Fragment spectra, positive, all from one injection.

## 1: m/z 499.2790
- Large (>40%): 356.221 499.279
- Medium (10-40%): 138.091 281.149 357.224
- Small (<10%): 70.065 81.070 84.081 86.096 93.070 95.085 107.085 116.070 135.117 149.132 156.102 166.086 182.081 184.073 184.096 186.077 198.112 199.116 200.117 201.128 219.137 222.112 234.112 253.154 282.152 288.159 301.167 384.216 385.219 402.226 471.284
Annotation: C28H39N2O6+; most likely C28H38N2O6 as [M+H]+. No structure assigned. Class: Carboxylic acids and derivatives. (p = 0.94). Retention time: 6.3 min.
Assigned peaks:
499.279: C28H39N2O6+ precursor
402.226: C23H32NO5+ loss of C5H7NO
384.216: C23H30NO4+
356.221: C22H30NO3+
281.149: C14H21N2O4+
198.112: C10H16NO3+
182.081: C9H12NO3+
156.102: C8H14NO2+
138.091: C8H12NO+
116.070: C5H10NO2+
84.081: C5H10N+
70.065: C4H8N+

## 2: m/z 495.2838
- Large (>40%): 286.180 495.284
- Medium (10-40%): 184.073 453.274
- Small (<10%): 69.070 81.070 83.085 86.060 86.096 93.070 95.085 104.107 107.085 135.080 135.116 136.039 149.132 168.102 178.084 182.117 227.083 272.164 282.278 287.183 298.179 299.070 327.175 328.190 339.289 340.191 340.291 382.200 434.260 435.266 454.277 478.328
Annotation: Composition C29H39N2O5+; not identified further. (p = 0.94). Retention time: 6.6 min.
Assigned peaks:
495.284: C29H39N2O5+ precursor
453.274: C27H37N2O4+ loss of C2H2O
382.200: C23H28NO4+
328.190: C20H26NO3+
298.179: C19H24NO2+
286.180: C18H24NO2+
184.073: C9H12O4+•
135.080: C9H11O+
104.107: C5H14NO+
86.096: C5H12N+

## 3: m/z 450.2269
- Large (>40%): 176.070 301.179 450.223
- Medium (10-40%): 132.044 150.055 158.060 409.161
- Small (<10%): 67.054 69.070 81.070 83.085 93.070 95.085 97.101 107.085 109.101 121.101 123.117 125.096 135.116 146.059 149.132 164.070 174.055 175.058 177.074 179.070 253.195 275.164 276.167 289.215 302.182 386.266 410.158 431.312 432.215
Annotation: Best ion formula, uncertain: C27H32NO5+. (p = 0.57). Retention time: 6.7 min.
Assigned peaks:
450.223: C27H32NO5+ precursor
301.179: C19H25O3+
176.070: C10H10NO2+
174.055: C10H8NO2+
164.070: C9H10NO2+
158.060: C10H8NO+
150.055: C8H8NO2+
132.044: C8H6NO+
95.085: C7H11+
81.070: C6H9+

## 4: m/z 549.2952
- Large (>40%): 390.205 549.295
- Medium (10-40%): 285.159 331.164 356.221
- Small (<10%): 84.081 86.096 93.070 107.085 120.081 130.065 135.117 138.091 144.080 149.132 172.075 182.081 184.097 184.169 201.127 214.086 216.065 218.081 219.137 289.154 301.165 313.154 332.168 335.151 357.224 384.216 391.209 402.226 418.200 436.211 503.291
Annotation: Best formula C32H40N2O6 as [M+H]+; not identified further. Retention time: 6.8 min.
Assigned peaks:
549.295: C32H41N2O6+ precursor
503.291: C31H39N2O4+ loss of CH2O2
436.211: C26H30NO5+
418.200: C26H28NO4+
402.226: C23H32NO5+
390.205: C25H28NO3+
384.216: C23H30NO4+
356.221: C22H30NO3+
331.164: C18H23N2O4+
313.154: C18H21N2O3+
289.154: C16H21N2O3+
285.159: C17H21N2O2+
219.137: C14H19O2+
218.081: C12H12NO3+
216.065: C12H10NO3+
214.086: C13H12NO2+
201.127: C14H17O+
184.169: C11H22NO+
182.081: C9H12NO3+
172.075: C11H10NO+
149.132: C11H17+
144.080: C10H10N+
138.091: C8H12NO+
135.117: C10H15+
130.065: C9H8N+
120.081: C8H10N+
107.085: C8H11+
93.070: C7H9+
86.096: C5H12N+
84.081: C5H10N+

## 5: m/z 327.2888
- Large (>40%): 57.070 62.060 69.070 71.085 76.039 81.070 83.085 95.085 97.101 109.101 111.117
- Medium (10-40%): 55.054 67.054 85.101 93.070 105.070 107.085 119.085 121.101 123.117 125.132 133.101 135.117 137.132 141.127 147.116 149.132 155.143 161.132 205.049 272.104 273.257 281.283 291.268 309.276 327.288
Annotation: Composition C20H39O3+; not identified further. (p = 0.97). Retention time: 6.8 min.
Assigned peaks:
327.288: C20H39O3+ precursor
291.268: C20H35O+ loss of 2 H2O
281.283: C19H37O+ loss of CH2O2
273.257: C20H33+ loss of 3 H2O
161.132: C12H17+
155.143: C10H19O+
149.132: C11H17+
141.127: C9H17O+
137.132: C10H17+
135.117: C10H15+
125.132: C9H17+
123.117: C9H15+
119.085: C9H11+
111.117: C8H15+
109.101: C8H13+
107.085: C8H11+
105.070: C8H9+
97.101: C7H13+
95.085: C7H11+
93.070: C7H9+
85.101: C6H13+
83.085: C6H11+
81.070: C6H9+
71.085: C5H11+
69.070: C5H9+
67.054: C5H7+
57.070: C4H9+
55.054: C4H7+

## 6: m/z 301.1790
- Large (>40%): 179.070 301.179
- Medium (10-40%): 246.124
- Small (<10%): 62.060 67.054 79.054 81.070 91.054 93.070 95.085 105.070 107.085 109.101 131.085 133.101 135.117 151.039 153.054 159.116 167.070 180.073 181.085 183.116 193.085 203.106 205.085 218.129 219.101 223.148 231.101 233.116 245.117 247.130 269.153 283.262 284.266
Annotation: Composition C19H25O3+; not identified further. (p = 1.00). Retention time: 6.9 min.
Assigned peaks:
301.179: C19H25O3+ precursor
269.153: C18H21O2+ loss of CH4O
246.124: C15H18O3+•
245.117: C15H17O3+ loss of C4H8
233.116: C14H17O3+ loss of C5H8
223.148: C17H19+ loss of C2H6O3
219.101: C13H15O3+ loss of C6H10
205.085: C12H13O3+ loss of C7H12
203.106: C13H15O2+ loss of C6H10O
193.085: C11H13O3+
181.085: C10H13O3+
179.070: C10H11O3+
167.070: C9H11O3+
159.116: C12H15+
153.054: C8H9O3+
151.039: C8H7O3+
135.117: C10H15+
109.101: C8H13+
107.085: C8H11+
105.070: C8H9+
95.085: C7H11+
93.070: C7H9+
91.054: C7H7+
81.070: C6H9+
79.054: C6H7+
67.054: C5H7+

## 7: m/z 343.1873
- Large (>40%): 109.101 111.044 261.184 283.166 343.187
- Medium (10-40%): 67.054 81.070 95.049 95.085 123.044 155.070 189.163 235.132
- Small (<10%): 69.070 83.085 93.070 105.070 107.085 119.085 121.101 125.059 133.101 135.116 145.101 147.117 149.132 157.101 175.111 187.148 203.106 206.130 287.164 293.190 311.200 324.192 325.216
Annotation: C19H28NaO4+; most likely C19H28O4 as [M+Na]+. No structure assigned. (p = 0.97). Retention time: 7.0 min.
Assigned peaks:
343.187: C19H28NaO4+ precursor
287.164: C18H23O3+ loss of CH5NaO
283.166: C17H24NaO2+ loss of C2H4O2
261.184: C17H25O2+ loss of C2H3NaO2
235.132: C14H19O3+
203.106: C13H15O2+
189.163: C14H21+
187.148: C14H19+
175.111: C12H15O+
157.101: C12H13+
155.070: C8H11O3+
149.132: C11H17+
145.101: C11H13+
135.116: C10H15+
125.059: C7H9O2+
123.044: C7H7O2+
119.085: C9H11+
111.044: C6H7O2+
109.101: C8H13+
107.085: C8H11+
105.070: C8H9+
95.085: C7H11+
95.049: C6H7O+
93.070: C7H9+
83.085: C6H11+
81.070: C6H9+
69.070: C5H9+
67.054: C5H7+

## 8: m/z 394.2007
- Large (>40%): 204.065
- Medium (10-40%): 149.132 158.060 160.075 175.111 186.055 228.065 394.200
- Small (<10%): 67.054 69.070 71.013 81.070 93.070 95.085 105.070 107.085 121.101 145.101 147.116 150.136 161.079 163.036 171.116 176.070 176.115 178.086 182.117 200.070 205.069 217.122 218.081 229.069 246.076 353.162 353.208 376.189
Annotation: Composition C24H28NO4+; not identified further. (p = 0.92). Retention time: 7.0 min.
Assigned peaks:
394.200: C24H28NO4+ precursor
228.065: C13H10NO3+
217.122: C14H17O2+
204.065: C11H10NO3+
186.055: C11H8NO2+
178.086: C10H12NO2+
175.111: C12H15O+
160.075: C10H10NO+
158.060: C10H8NO+
149.132: C11H17+
81.070: C6H9+

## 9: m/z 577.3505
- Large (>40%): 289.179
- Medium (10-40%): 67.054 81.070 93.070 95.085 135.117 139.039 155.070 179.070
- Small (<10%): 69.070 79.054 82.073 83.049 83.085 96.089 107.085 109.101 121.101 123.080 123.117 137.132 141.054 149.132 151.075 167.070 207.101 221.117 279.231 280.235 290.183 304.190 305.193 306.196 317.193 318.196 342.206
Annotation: Composition C36H49O6+; not identified further. (p = 0.94). Retention time: 7.0 min.
Assigned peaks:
289.179: C18H25O3+
279.231: C18H31O2+
221.117: C13H17O3+
179.070: C10H11O3+
167.070: C9H11O3+
155.070: C8H11O3+
151.075: C9H11O2+
149.132: C11H17+
139.039: C7H7O3+
135.117: C10H15+
123.117: C9H15+
109.101: C8H13+
107.085: C8H11+
95.085: C7H11+
93.070: C7H9+
83.049: C5H7O+
81.070: C6H9+
79.054: C6H7+
69.070: C5H9+
67.054: C5H7+

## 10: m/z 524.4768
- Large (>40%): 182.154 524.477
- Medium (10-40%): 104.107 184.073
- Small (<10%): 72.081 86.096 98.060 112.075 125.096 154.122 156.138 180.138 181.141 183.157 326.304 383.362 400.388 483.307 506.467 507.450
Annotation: Best ion formula, uncertain: C31H62N3O3+. (p = 0.51). Retention time: 7.1 min.
Assigned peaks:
524.477: C31H62N3O3+ precursor
326.304: C20H40NO2+
182.154: C11H20NO+
104.107: C5H14NO+
98.060: C5H8NO+

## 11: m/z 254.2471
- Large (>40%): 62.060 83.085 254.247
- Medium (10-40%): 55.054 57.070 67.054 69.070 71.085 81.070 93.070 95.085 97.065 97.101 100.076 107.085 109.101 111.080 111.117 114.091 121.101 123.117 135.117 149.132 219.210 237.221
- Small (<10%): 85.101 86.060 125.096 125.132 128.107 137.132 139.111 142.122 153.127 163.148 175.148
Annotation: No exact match. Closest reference: FA 18:1 amide ([M+H]+ 282.2791), shifted by -28.0313 (-C2H4). Formula C16H31NO, [M+H]+. Likely change: C2H4 fewer (chain two carbons shorter). Retention time: 7.2 min.
Assigned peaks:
254.247: C16H32NO+ precursor
237.221: C16H29O+ loss of NH3
219.210: C16H27+ loss of H2O + NH3
153.127: C10H17O+
142.122: C8H16NO+
139.111: C9H15O+
137.132: C10H17+
135.117: C10H15+
128.107: C7H14NO+
125.132: C9H17+
125.096: C8H13O+
123.117: C9H15+
114.091: C6H12NO+
111.117: C8H15+
111.080: C7H11O+
109.101: C8H13+
107.085: C8H11+
100.076: C5H10NO+
97.101: C7H13+
97.065: C6H9O+
95.085: C7H11+
93.070: C7H9+
86.060: C4H8NO+
85.101: C6H13+
83.085: C6H11+
81.070: C6H9+
71.085: C5H11+
69.070: C5H9+
67.054: C5H7+
57.070: C4H9+
55.054: C4H7+

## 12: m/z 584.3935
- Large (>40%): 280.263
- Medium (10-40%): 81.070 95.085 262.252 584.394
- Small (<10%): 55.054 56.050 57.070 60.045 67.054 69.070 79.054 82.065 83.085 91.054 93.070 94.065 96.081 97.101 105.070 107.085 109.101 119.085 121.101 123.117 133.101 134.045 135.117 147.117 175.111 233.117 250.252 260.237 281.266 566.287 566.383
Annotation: Composition C35H54NO6+; not identified further. (p = 0.98). Retention time: 7.3 min.
Assigned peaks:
584.394: C35H54NO6+ precursor
280.263: C18H34NO+
262.252: C18H32N+
250.252: C17H32N+
119.085: C9H11+
109.101: C8H13+
107.085: C8H11+
105.070: C8H9+
95.085: C7H11+
94.065: C6H8N+
93.070: C7H9+
91.054: C7H7+
83.085: C6H11+
81.070: C6H9+
79.054: C6H7+
69.070: C5H9+
67.054: C5H7+
60.045: C2H6NO+

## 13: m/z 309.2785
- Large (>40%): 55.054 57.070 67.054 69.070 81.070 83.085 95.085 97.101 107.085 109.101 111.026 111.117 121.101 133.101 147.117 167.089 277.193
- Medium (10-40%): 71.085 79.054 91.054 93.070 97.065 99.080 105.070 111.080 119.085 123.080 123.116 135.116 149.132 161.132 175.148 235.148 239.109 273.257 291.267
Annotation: Composition C20H37O2+; not identified further. Class: Fatty Acyls. (p = 1.00). Retention time: 7.4 min.
Assigned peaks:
273.257: C20H33+ loss of 2 H2O
161.132: C12H17+
149.132: C11H17+
135.116: C10H15+
123.116: C9H15+
123.080: C8H11O+
119.085: C9H11+
111.117: C8H15+
111.080: C7H11O+
109.101: C8H13+
107.085: C8H11+
105.070: C8H9+
99.080: C6H11O+
97.101: C7H13+
97.065: C6H9O+
95.085: C7H11+
93.070: C7H9+
91.054: C7H7+
83.085: C6H11+
81.070: C6H9+
79.054: C6H7+
71.085: C5H11+
69.070: C5H9+
67.054: C5H7+
57.070: C4H9+
55.054: C4H7+

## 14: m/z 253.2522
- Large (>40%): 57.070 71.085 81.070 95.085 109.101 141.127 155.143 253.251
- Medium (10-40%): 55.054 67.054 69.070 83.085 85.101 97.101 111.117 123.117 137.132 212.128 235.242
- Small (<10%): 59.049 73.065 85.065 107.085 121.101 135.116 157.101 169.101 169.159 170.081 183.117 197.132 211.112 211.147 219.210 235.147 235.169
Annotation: Composition C17H33O+; not identified further. Class: Fatty Acyls. (p = 1.00). Retention time: 7.4 min.
Assigned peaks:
253.251: C17H33O+ precursor
235.242: C17H31+ loss of H2O
219.210: C16H27+ loss of CH6O
169.159: C11H21O+ loss of C6H12
155.143: C10H19O+ loss of C7H14
141.127: C9H17O+
137.132: C10H17+
135.116: C10H15+
123.117: C9H15+
111.117: C8H15+
109.101: C8H13+
107.085: C8H11+
97.101: C7H13+
95.085: C7H11+
85.101: C6H13+
85.065: C5H9O+
83.085: C6H11+
81.070: C6H9+
73.065: C4H9O+
71.085: C5H11+
69.070: C5H9+
67.054: C5H7+
59.049: C3H7O+
57.070: C4H9+
55.054: C4H7+

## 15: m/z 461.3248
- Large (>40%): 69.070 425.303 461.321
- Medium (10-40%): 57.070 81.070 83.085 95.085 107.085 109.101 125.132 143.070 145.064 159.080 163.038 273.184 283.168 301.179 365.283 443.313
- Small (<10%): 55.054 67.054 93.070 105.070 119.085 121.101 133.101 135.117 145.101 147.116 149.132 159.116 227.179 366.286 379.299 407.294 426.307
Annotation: Unknown. Retention time: 7.5 min.

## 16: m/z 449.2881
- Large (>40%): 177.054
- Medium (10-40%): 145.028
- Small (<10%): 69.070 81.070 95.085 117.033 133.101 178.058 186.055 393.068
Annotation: C26H41O6+; most likely C26H40O6 as [M+H]+. No structure assigned. Class: Cinnamic acids and derivatives. (p = 0.97). Retention time: 7.6 min.
Possible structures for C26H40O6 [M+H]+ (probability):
16-feruloyloxypalmitic acid, COc1cc(C=CC(=O)OCCCCCCCCCCCCCCCC(=O)O)ccc1O: 0.48
COC(=O)CCCCCCCCCCCCCCOC(=O)C=Cc1ccc(O)c(OC)c1 (in silico): 0.03
something else: 0.49
Assigned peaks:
177.054: C10H9O3+
145.028: C9H5O2+

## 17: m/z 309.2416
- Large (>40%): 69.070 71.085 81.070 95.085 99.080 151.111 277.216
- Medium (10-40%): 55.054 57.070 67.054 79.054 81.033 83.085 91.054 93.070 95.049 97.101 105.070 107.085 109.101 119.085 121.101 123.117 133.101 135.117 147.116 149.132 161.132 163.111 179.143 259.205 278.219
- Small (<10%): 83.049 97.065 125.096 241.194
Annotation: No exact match. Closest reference: FA 18:3;O ([M+H]+ 295.2268), shifted by +14.0157 (+CH2). So [M+H]+ of C19H32O3. Reads as one more CH2 (methylated form or homolog). The formula is firmer than the structure. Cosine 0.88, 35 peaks. Retention time: 7.7 min.
Assigned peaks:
277.216: C18H29O2+ loss of CH4O
179.143: C12H19O+
163.111: C11H15O+
161.132: C12H17+
151.111: C10H15O+
149.132: C11H17+
135.117: C10H15+
125.096: C8H13O+
123.117: C9H15+
119.085: C9H11+
109.101: C8H13+
107.085: C8H11+
105.070: C8H9+
99.080: C6H11O+
97.101: C7H13+
97.065: C6H9O+
95.085: C7H11+
95.049: C6H7O+
93.070: C7H9+
91.054: C7H7+
83.085: C6H11+
83.049: C5H7O+
81.070: C6H9+
81.033: C5H5O+
79.054: C6H7+
71.085: C5H11+
69.070: C5H9+
67.054: C5H7+
57.070: C4H9+
55.054: C4H7+

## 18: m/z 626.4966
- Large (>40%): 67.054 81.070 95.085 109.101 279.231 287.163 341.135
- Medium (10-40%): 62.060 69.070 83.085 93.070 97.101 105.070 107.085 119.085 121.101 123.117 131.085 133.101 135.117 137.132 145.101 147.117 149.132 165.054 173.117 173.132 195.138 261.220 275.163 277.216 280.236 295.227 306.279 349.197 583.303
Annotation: C36H68NO7+; most likely C36H64O7 as [M+NH4]+. No structure assigned. Class: Fatty Acyls. (p = 0.92). Retention time: 7.9 min.
Assigned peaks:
306.279: C20H36NO+
287.163: C18H23O3+
279.231: C18H31O2+
277.216: C18H29O2+
275.163: C17H23O3+
261.220: C18H29O+
195.138: C12H19O2+
173.132: C13H17+
173.117: C9H17O3+
165.054: C9H9O3+
149.132: C11H17+
145.101: C11H13+
137.132: C10H17+
135.117: C10H15+
131.085: C10H11+
123.117: C9H15+
119.085: C9H11+
109.101: C8H13+
107.085: C8H11+
105.070: C8H9+
97.101: C7H13+
95.085: C7H11+
93.070: C7H9+
83.085: C6H11+
81.070: C6H9+
69.070: C5H9+
67.054: C5H7+

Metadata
Sample origin: Alternaria
Instrument: Q Exactive
Study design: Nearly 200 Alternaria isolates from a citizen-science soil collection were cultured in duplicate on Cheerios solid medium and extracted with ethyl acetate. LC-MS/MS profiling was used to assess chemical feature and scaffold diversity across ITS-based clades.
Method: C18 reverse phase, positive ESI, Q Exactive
Time: 3 weeks
Extract: ethyl acetate
Material: fungal culture extract
Data set: Chemical and Genetic Fungal Diversity
MassIVE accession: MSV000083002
